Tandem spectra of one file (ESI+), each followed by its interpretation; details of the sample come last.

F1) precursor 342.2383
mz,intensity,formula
84.044,2,
86.096,58,C5H12N+
87.100,3,
116.070,3,
132.101,2,
133.059,2,
183.148,13,
197.129,3,
199.181,3,
211.143,6,
213.086,8,C9H13N2O4+
215.139,31,C10H19N2O3+
216.142,5,
229.155,100,C11H21N2O3+
230.112,6,
230.159,13,
243.134,24,C11H19N2O4+ (loss of C6H13N)
244.140,2,
diprotin A, CCC(C)C(N)C(=O)N1CCCC1C(=O)NC(C(=O)O)C(C)CC or a close isomer (C17H31N3O4, [M+H]+). Elutes at 2.5 min.

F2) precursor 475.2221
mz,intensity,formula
86.060,10,C4H8NO+
86.097,9,C5H12N+
104.053,5,C4H10NS+
132.101,3,
143.084,5,
143.118,5,C7H15N2O+
153.066,4,
155.081,5,C7H11N2O2+
171.076,39,C7H11N2O3+
172.080,4,
183.149,7,C10H19N2O+
219.079,16,
220.082,4,
229.155,100,C11H21N2O3+
230.158,14,
302.170,12,
303.172,4,
320.161,10,C16H22N3O4+
C20H35N4O7S+; most likely C20H34N4O7S as [M+H]+. No structure assigned. Elutes at 2.6 min.
Candidates for C20H34N4O7S [M+H]+, with the chance of each: CCC(C)C(NC(=O)C1CCCN1C(=O)C(CCSC)NC(=O)C(N)CC(=O)O)C(=O)O (in silico), p=0.12 | CSCCC(NC(=O)C(N)CC(=O)O)C(=O)N1CCCC1C(=O)NC(CC(C)C)C(=O)O (in silico), p=0.04 | not listed, p=0.84

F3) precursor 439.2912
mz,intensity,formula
86.096,38,C5H12N+
98.060,7,C5H8NO+
110.071,3,
116.070,21,C5H10NO2+
120.081,3,
126.055,7,C6H8NO2+
155.154,3,
183.149,100,C10H19N2O+
184.153,17,
185.164,3,
211.144,90,C11H19N2O2+
212.146,13,
229.155,28,C11H21N2O3+
230.157,4,
255.169,3,
324.228,12,C17H30N3O3+
326.207,9,C16H28N3O4+
439.291,6,precursor
C22H39N4O5+; most likely C22H38N4O5 as [M+H]+. No structure assigned. Likely class: Polypeptides. Elutes at 2.7 min.
Candidates for C22H38N4O5 [M+H]+, with the chance of each: CC(C)CC(N)C(=O)N1CCCC1C(=O)NC(CC(C)C)C(=O)N1CCCC1C(=O)O (in silico), p=0.07 | CCC(C)C(N)C(=O)N1CCCC1C(=O)NC(CC(C)C)C(=O)N1CCCC1C(=O)O (in silico), p=0.04 | CCC(C)C(NC(=O)C1CCCN1C(=O)C(N)CC(C)C)C(=O)N1CCCC1C(=O)O (in silico), p=0.03 | not listed, p=0.86

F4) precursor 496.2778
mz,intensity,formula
86.096,19,C5H12N+
110.072,8,C5H8N3+
120.081,17,C8H10N+
155.081,18,C7H11N2O2+
169.133,29,C9H17N2O+
183.078,15,C11H9N3+•
183.149,100,C10H19N2O+
197.127,11,C8H15N5O+•
211.145,13,C11H19N2O2+
215.140,10,C10H19N2O3+
231.172,9,
238.121,10,
266.113,62,C12H16N3O4+
267.118,16,
292.129,9,C14H18N3O4+
328.221,9,C11H30N5O6+
351.202,47,C17H27N4O4+
352.207,12,
C23H38N5O7+; most likely C23H37N5O7 as [M+H]+. No structure assigned. Likely class: Polypeptides. Elutes at 2.7 min.
Candidates for C23H37N5O7 [M+H]+, with the chance of each: CCC(C)C(NC(=O)C1CCCN1C(=O)CNC(=O)C1CCC(=O)N1)C(=O)NC(C(=O)O)C(C)C (in silico), p=0.15 | CC(C)CC(NC(=O)C1CCCN1C(=O)CNC(=O)C1CCC(=O)N1)C(=O)NC(C(=O)O)C(C)C (in silico), p=0.04 | not listed, p=0.81

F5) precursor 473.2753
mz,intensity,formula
86.097,6,C5H12N+
116.068,3,
120.081,12,C8H10N+
136.077,3,
143.117,2,
183.149,10,C10H19N2O+
185.166,3,
217.132,36,C13H17N2O+
218.137,8,
229.155,100,C11H21N2O3+
230.158,14,
245.128,7,C14H17N2O2+
263.139,4,C14H19N2O3+
376.217,4,
C25H37N4O5+; most likely C25H36N4O5 as [M+H]+. No structure assigned. Likely class: Polypeptides. Elutes at 2.8 min.
Candidates for C25H36N4O5 [M+H]+, with the chance of each: CCC(C)C(NC(=O)C1CCCN1C(=O)C(Cc1ccccc1)NC(=O)C1CCCN1)C(=O)O (in silico), p=0.19 | CC(C)CC(NC(=O)C1CCCN1C(=O)C(Cc1ccccc1)NC(=O)C1CCCN1)C(=O)O (in silico), p=0.03 | not listed, p=0.78

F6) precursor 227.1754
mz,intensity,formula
82.980,3,
83.086,6,C6H11+
84.959,6,
86.096,100,C5H12N+
95.086,5,C7H11+
96.041,3,
98.097,20,C6H12N+
103.026,5,
114.091,23,C6H12NO+
125.098,4,
136.932,4,
136.993,3,
140.957,4,
154.160,61,C10H20N+ (loss of C2H3NO2)
155.165,7,
182.153,15,C11H20NO+ (loss of CH3NO)
199.185,8,
227.177,9,precursor
C12H23N2O2+; most likely C12H22N2O2 as [M+H]+. No structure assigned. Elutes at 3.2 min.
Candidates for C12H22N2O2 [M+H]+, with the chance of each: Cyclo(L-leucyl-leucyl), CC(C)CC1NC(=O)C(CC(C)C)NC1=O, p=0.51 | Cyclo-(Leu-Ile), CCC(C)C1N=C(O)C(CC(C)C)N=C1O, p=0.04 | not listed, p=0.45

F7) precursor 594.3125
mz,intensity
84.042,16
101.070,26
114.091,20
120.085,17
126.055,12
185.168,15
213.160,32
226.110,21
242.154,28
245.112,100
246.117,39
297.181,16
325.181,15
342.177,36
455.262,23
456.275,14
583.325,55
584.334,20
No annotation. Elutes at 3.4 min.

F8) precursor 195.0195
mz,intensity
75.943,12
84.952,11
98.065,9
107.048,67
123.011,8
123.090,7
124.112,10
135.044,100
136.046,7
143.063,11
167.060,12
No annotation. Elutes at 4.4 min.

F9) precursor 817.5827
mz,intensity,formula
245.153,3,
319.242,2,
337.254,6,C24H33O+
355.263,100,C24H35O2+
356.266,24,
357.269,4,
373.274,42,C24H37O3+
374.278,11,
Ion formula C48H81O10+; adduct and structure open. Likely class: Steroids and steroid derivatives. Elutes at 4.8 min.
Candidates for C24H40O5 [2M+H]+, with the chance of each: cholic acid, CC(CCC(=O)O)C1CCC2C3C(O)CC4CC(O)CCC4(C)C3CC(O)C12C, p=0.30 | not listed, p=0.70

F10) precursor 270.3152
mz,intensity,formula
85.101,1,C6H13+
100.110,1,
102.127,3,C6H16N+
103.132,1,
184.203,3,
185.208,1,
186.221,21,C12H28N+ (loss of C6H12)
187.225,6,
270.315,100,precursor
Ion formula C18H40N+; adduct and structure open. Likely class: Organonitrogen compounds. Elutes at 5.4 min.

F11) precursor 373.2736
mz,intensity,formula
81.069,15,C6H9+
105.070,28,C8H9+
109.102,12,C8H13+
121.100,12,C9H13+
149.096,14,C10H13O+
157.100,21,C12H13+
159.114,20,
161.132,14,C12H17+
171.116,11,C13H15+
173.129,15,
185.131,12,C14H17+
199.147,12,C15H19+
221.145,14,
225.163,12,C17H21+
241.196,26,C18H25+
299.194,11,
355.263,100,C24H35O2+ (loss of H2O)
356.278,20,
Ion formula C24H37O3+; adduct and structure open. Likely class: Steroids and steroid derivatives. Elutes at 5.6 min.

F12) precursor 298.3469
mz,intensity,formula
84.958,8,
95.014,8,
125.096,6,
165.975,5,
176.935,5,
180.964,5,
186.222,100,C12H28N+
214.248,5,
222.941,4,
235.068,8,
236.024,5,
263.116,7,
269.185,7,
275.060,5,
277.000,7,
287.887,7,
290.071,5,
298.346,87,precursor
Ion formula C20H44N+; adduct and structure open. Likely class: Organonitrogen compounds. Elutes at 5.8 min.

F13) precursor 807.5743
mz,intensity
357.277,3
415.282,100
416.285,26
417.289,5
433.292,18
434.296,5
Ion formula C48H80NaO8+; adduct and structure open. Likely class: Steroids and steroid derivatives. Elutes at 5.9 min.

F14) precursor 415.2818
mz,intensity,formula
95.085,2,C7H11+
119.085,3,C9H11+
133.099,3,
135.117,4,C10H15+
147.120,3,
161.132,4,C12H17+
175.148,3,C13H19+
195.138,3,C12H19O2+
203.179,4,C15H23+
209.154,2,C13H21O2+
215.179,3,C16H23+
221.156,3,
247.166,3,C14H24NaO2+
263.203,2,
357.278,21,
358.282,8,
413.234,5,
415.281,100,precursor
ChenoDeoxyCholic acid, CC(CCC(=O)O)C1CCC2C3C(O)CC4CC(O)CCC4(C)C3CCC12C or a close isomer (C24H40O4, [M+Na]+). Likely class: Steroids and steroid derivatives. Elutes at 5.9 min.
Candidates for C24H40O4 [M+Na]+, with the chance of each: Deoxycholic acid, CC(CCC(=O)O)C1CCC2C3CCC4CC(O)CCC4(C)C3CC(O)C12C, p=0.30 | ChenoDeoxyCholic acid, CC(CCC(=O)O)C1CCC2C3C(O)CC4CC(O)CCC4(C)C3CCC12C, p=0.06 | CC(CCC(=O)O)C1CCC2C3CCC4CC(O)CCC4(C)C3C(O)CC12C, p=0.05 | Hyodeoxycholic acid, CC(CCC(=O)O)C1CCC2C3CC(O)C4CC(O)CCC4(C)C3CCC12C, p=0.03 | not listed, p=0.56

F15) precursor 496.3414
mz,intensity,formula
90.974,20,
107.964,9,
116.960,6,
118.036,12,
158.964,6,
184.072,100,C5H15NO4P+
185.073,8,
208.937,8,
222.907,7,
244.852,8,
297.248,7,
298.942,8,
314.846,7,
329.172,7,C13H30O7P+
381.892,8,
383.285,10,
429.082,8,
478.333,13,
Ion formula C24H51NO7P+; adduct and structure open. Likely class: Glycerophospholipids. Elutes at 6.2 min.

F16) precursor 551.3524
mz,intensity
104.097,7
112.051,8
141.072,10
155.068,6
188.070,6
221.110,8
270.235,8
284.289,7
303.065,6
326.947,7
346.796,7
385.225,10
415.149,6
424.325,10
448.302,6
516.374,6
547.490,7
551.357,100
No confident match or formula. Elutes at 6.6 min.

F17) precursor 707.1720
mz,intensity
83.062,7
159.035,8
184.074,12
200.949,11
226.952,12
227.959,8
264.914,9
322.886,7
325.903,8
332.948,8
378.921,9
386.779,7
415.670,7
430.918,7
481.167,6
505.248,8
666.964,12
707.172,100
Unassigned. Elutes at 6.6 min.

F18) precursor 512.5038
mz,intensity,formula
83.059,3,
85.064,2,
88.076,10,C4H10NO+
102.092,6,
106.966,2,
128.954,2,
132.994,2,
256.263,81,C16H34NO+
257.267,26,
258.260,2,
273.266,4,
274.273,14,C16H36NO2+
283.262,100,C18H35O2+
284.261,13,
285.248,3,
371.141,2,
459.316,2,
512.502,51,precursor
Ion formula C32H66NO3+; adduct and structure open. Elutes at 6.7 min.

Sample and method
Source given for the study: multiple bacteria species
Mass spectrometer: maXis
Study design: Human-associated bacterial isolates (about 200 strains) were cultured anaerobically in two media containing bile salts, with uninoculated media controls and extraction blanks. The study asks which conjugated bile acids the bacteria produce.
This injection: extract: methanol; medium: reinforced clostridial medium with bile salts; method: polar C18 reverse phase, positive ESI, maXis Q-ToF; strain: Fusobacterium sp. CM22; material: bacterial culture; time: 72 h anaerobic incubation
Study: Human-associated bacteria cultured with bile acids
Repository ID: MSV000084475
